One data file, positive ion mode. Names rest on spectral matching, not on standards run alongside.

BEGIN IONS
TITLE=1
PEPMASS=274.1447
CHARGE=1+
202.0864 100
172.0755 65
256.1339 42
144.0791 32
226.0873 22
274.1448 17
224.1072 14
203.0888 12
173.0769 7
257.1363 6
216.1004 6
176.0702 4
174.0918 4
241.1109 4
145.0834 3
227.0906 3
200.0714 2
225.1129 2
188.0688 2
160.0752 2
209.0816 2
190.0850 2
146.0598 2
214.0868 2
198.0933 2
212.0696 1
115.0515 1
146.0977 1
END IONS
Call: C16H20NO3+; most likely C16H19NO3 as [M+H]+. No structure assigned. Likely class: Quinolines and derivatives. Estimated probability 0.93. RT = 169 s.
Chance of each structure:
  COc1c(CC2OC2(C)C)c(=O)n(C)c2ccccc12 as [M+H]+ (0.14)
  Edulinine, COc1c(CC(O)C(C)(C)O)c(=O)n(C)c2ccccc12 as [M+H-H2O]+ (0.11)
  Orijanone, COc1c(CC(=O)C(C)C)c(=O)n(C)c2ccccc12 as [M+H]+ (0.11)
  COc1c2c(nc3c(C)cccc13)OC(C(C)(C)O)C2 as [M+H]+ (in silico) (0.06)
  other (0.58)
Peak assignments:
  274.1448 precursor
  256.1339 C16H18NO2+ loss of H2O
  224.1072 C15H14NO+ loss of CH6O2
  216.1004 C13H14NO2+ loss of C3H6O
  202.0864 C12H12NO2+ loss of C4H8O
  176.0702 C10H10NO2+ loss of C6H10O
  174.0918 C11H12NO+
  172.0755 C11H10NO+

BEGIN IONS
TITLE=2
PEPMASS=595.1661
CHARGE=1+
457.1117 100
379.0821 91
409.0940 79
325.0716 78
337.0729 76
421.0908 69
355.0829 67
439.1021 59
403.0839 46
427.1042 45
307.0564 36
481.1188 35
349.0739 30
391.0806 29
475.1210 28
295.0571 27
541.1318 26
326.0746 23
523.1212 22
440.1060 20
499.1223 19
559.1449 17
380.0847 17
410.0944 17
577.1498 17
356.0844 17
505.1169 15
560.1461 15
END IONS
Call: Neutral formula C27H30O15 ([M+H]+); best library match Vicenin 2, SMILES O=c1cc(-c2ccc(O)cc2)oc2c(C3OC(CO)C(O)C(O)C3O)c(O)c(C3OC(CO)C(O)C(O)C3O)c(O)c12. The spectrum does not separate it from 5,7-dihydroxy-3-(4-hydroxyphenyl)-6,8-bis[3,4,5-trihydroxy-6-(hydroxymethyl)oxan-2-yl]chromen-4-one (O=c1c(-c2ccc(O)cc2)coc2c(C3OC(CO)C(O)C(O)C3O)c(O)c(C3OC(CO)C(O)C(O)C3O)c(O)c12). RT = 172 s.
Peak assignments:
  577.1498 C27H29O14+ loss of H2O
  559.1449 C27H27O13+ loss of 2 H2O
  541.1318 C27H25O12+ loss of 3 H2O
  523.1212 C27H23O11+ loss of H8O4
  499.1223 C25H23O11+ loss of C2H8O4
  481.1188 C18H25O15+
  475.1210 C23H23O11+
  457.1117 C23H21O10+
  427.1042 C15H23O14+
  409.0940 C15H21O13+
  403.0839 C16H19O12+
  349.0739 C13H17O11+
  325.0716 C18H13O6+
  295.0571 C17H11O5+

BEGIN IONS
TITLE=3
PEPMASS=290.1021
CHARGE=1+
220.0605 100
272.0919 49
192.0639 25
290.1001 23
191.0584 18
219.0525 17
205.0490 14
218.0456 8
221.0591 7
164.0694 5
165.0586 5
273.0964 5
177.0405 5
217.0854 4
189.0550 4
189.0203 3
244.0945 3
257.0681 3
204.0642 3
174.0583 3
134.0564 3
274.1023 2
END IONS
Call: Ion formula C15H16NO5+; adduct and structure open. Estimated probability 0.96. RT = 177 s.
Peak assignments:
  290.1001 precursor
  272.0919 C15H14NO4+ loss of H2O
  220.0605 C11H10NO4+ loss of C4H6O
  219.0525 C11H9NO4+•
  217.0854 C13H13O3+ loss of C2H3NO2
  205.0490 C11H9O4+ loss of C4H7NO
  192.0639 C10H10NO3+ loss of C5H6O2
  164.0694 C9H10NO2+

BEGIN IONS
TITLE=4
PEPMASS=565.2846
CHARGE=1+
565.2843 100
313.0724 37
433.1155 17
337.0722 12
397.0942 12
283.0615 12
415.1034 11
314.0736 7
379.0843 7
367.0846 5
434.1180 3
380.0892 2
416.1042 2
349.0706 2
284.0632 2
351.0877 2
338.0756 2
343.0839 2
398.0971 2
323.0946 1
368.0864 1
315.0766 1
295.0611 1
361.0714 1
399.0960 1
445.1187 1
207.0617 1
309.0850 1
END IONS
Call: C24H46NaO13+; most likely C24H46O13 as [M+Na]+. No structure assigned. This ion alone may not settle the call. Estimated probability 0.91. RT = 192 s.
Peak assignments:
  565.2843 precursor
  397.0942 C12H22NaO13+
  379.0843 C12H20NaO12+
  367.0846 C11H20NaO12+
  351.0877 C11H20NaO11+
  349.0706 C11H18NaO11+
  337.0722 C10H18NaO11+
  313.0724 C8H18NaO11+
  283.0615 C7H16NaO10+

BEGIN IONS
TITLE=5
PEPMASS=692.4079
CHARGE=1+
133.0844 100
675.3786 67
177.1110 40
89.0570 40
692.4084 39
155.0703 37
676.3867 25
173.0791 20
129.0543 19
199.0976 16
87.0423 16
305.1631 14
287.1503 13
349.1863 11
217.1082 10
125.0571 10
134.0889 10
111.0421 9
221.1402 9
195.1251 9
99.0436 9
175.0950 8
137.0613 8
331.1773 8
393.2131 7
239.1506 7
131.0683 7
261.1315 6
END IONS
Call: C30H62NO16+; most likely C30H58O16 as [M+NH4]+. No structure assigned. Estimated probability 0.92. RT = 206 s.
Chance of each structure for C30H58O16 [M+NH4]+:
  OCCOCCOCCOCCOCCOCCOC1COC2C(OCCOCCOCCOCCOCCOCCO)COC12 (in silico) (0.08)
  O=C(O)CCCCC(=O)OCCOCCOCCOCCOCCOCCOCCOCCOCCOCCOCCOCCO (0.04)
  O=C(CCCCC(=O)OCCOCCOCCOCCOCCOCCO)OCCOCCOCCOCCOCCOCCO (in silico) (0.03)
  other (0.85)
Peak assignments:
  692.4084 precursor
  675.3786 C30H59O16+ loss of NH3
  349.1863 C16H29O8+
  305.1631 C17H23NO4+•
  287.1503 C17H21NO3+•
  261.1315 C12H21O6+
  199.0976 C13H13NO+•
  177.1110 C8H17O4+
  175.0950 C8H15O4+
  173.0791 C8H13O4+
  155.0703 C8H11O3+
  133.0844 C6H13O3+
  129.0543 C6H9O3+
  99.0436 C5H7O2+

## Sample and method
Source: Leptospira
Mass spectrometer: maXis
Study design: Three Leptospira strains were grown in two media, a minimal medium and a medium with vitamin B12, to compare their metabolite profiles. Blanks and standard mixes were run alongside the cultures.
Medium: minimal medium
Method: C18 LC-MS/MS positive mode, maXis
Strain: V10
Dataset: Leptospira-media-test
Tags: Leptospira media
Accession: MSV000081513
